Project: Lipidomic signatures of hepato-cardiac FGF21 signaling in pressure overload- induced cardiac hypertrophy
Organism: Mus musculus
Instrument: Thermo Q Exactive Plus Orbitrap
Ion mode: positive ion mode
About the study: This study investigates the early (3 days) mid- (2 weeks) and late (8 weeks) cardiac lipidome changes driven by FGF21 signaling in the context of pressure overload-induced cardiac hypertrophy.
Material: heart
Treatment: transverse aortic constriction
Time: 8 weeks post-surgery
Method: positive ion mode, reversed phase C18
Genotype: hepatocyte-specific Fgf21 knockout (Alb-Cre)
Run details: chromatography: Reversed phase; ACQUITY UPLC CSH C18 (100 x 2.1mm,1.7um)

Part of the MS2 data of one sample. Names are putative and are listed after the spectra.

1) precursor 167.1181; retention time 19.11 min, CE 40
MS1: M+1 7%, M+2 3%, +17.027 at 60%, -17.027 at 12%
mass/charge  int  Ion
55.055  3  C4H7+
56.050  8  C3H6N+
58.066  26  C3H8N+
68.050  3  C4H6N+ loss of C5H9NO
70.066  26  C4H8N+ loss of C5H7NO
72.082  50  C4H10N+ loss of C5H5NO
81.071  3  C6H9+ loss of C3H6N2O
82.066  13  C5H8N+ loss of C4H7NO
83.050  3  C5H7O+ loss of C4H8N2
84.081  8  C5H10N+ loss of C4H5NO
85.077  4  C4H9N2+ loss of C5H6O
93.070  2  C7H9+ loss of C2H6N2O
94.066  4  C6H8N+ loss of C3H7NO
95.074  3
96.081  6  C6H10N+ loss of C3H5NO
97.076  3  C5H9N2+ loss of C4H6O
98.097  23  C6H12N+ loss of C3H3NO
108.081  7  C7H10N+ loss of C2H5NO
109.076  5  C6H9N2+ loss of C3H6O
109.084  3
110.061  15  C6H8NO+ loss of C3H7N
110.097  33  C7H12N+ loss of C2H3NO
112.076  3  C6H10NO+ loss of C3H5N
122.097  7
124.076  31  C7H10NO+ loss of C2H5N
124.112  14  C8H14N+ loss of HNCO
125.071  6  C6H9N2O+ loss of C3H6
125.108  4  C7H13N2+ loss of C2H2O
138.092  8  C8H12NO+ loss of CH3N
138.111  3
138.128  3
149.105  4
149.116  2
150.091  25  C9H12NO+ loss of NH3
150.128  8
167.117  100  precursor
2) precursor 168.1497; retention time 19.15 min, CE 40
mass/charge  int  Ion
58.066  100  C3H8N+
67.055  5  C5H7+
70.066  18  C4H8N+ loss of C5H10N2
81.071  4  C6H9+ loss of C3H9N3
84.081  12  C5H10N+ loss of C4H8N2
93.071  5  C7H9+ loss of C2H9N3
96.081  4  C6H10N+ loss of C3H8N2
98.097  8  C6H12N+ loss of C3H6N2
107.086  9  C8H11+ loss of CH7N3
109.102  16  C8H13+ loss of CH5N3
110.060  4
110.097  7  C7H12N+ loss of C2H6N2
111.081  19
125.096  33
139.112  4
151.111  6
151.123  10  C9H15N2+ loss of NH3
168.150  24  precursor
3) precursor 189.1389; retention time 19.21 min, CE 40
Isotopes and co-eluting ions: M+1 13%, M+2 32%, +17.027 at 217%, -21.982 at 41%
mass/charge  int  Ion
56.050  3  C3H6N+
58.066  2  C3H8N+
70.066  1  C4H8N+
84.081  1  C5H10N+
91.055  1  C7H7+ loss of C5H10N2
94.066  2  C6H8N+ loss of C6H9N
108.082  2  C7H10N+ loss of C5H7N
117.057  1
120.081  2
125.116  1
131.073  1
132.081  9  C9H10N+ loss of C3H7N
133.089  1
134.096  1
143.126  2
144.081  1  C10H10N+ loss of C2H7N
146.084  1
146.097  5  C10H12N+ loss of C2H5N
147.092  4  C9H11N2+ loss of C3H6
148.112  5  C10H14N+ loss of C2H3N
157.089  3  C11H11N+•
159.091  2
160.099  1
160.112  4  C11H14N+ loss of CH3N
161.107  2  C10H13N2+ loss of C2H4
161.136  1
172.112  28  C12H14N+ loss of NH3
173.106  4
174.115  14  C11H14N2+•
187.123  1
189.139  100  precursor
4) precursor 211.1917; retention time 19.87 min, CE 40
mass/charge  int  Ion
56.050  15  C3H6N+
58.066  80  C3H8N+
70.066  89  C4H8N+
72.082  16  C4H10N+
81.071  11  C6H9+
83.050  10
84.082  47  C5H10N+
86.097  9  C5H12N+
93.071  10  C7H9+
94.066  9  C6H8N+
96.081  12  C6H10N+
98.097  12  C6H12N+
107.086  16  C8H11+
108.081  16  C7H10N+
110.097  35  C7H12N+
111.081  41
122.097  10
124.112  47  C8H14N+ loss of C3H9N3
125.096  94
126.091  8
135.092  21
136.076  9
136.112  15  C9H14N+ loss of C2H9N3
138.092  9
140.107  18
142.123  23
150.128  63  C10H16N+ loss of CH7N3
151.111  11  C8H13N3+•
154.123  45
154.142  12
164.143  8
168.138  100
177.139  13
193.134  17
193.170  58
194.154  44
5) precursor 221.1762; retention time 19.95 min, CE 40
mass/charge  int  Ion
58.066  61  C3H8N+
70.066  38  C4H8N+
84.082  49  C5H10N+
94.066  20  C6H8N+
95.061  31  C5H7N2+
108.081  32  C7H10N+
109.077  22  C6H9N2+
110.097  76  C7H12N+
120.081  31
121.089  45  C8H11N+•
122.097  30
134.097  25
135.092  52
136.076  20  C6H8N4+•
136.112  20  C9H14N+ loss of C3H7N3
137.107  52  C8H13N2+ loss of C4H8N2
138.092  26  C6H10N4+•
146.095  19
147.091  30
148.087  67  C8H10N3+ loss of C4H11N
148.099  36  C9H12N2+•
149.107  39  C9H13N2+ loss of C3H8N2
152.107  23  C7H12N4+•
161.106  45
162.115  72  C10H14N2+•
163.087  30
163.123  100  C10H15N2+ loss of C2H6N2
164.094  25
164.107  60  C8H12N4+•
164.119  33  C9H14N3+ loss of C3H7N
176.143  21
178.123  37  C9H14N4+•
179.118  98
192.138  32  C10H16N4+•
203.154  20
204.137  33

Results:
1 (167.1181): The ion is C9H15N2O+. Confidence 0.93.
2 (168.1497): The ion is C9H18N3+.
3 (189.1389): The ion is C12H17N2+.
4 (211.1917): The ion is C11H23N4+. This ion alone may not settle the call.
5 (221.1762): The ion is C12H21N4+. This ion alone may not settle the call.
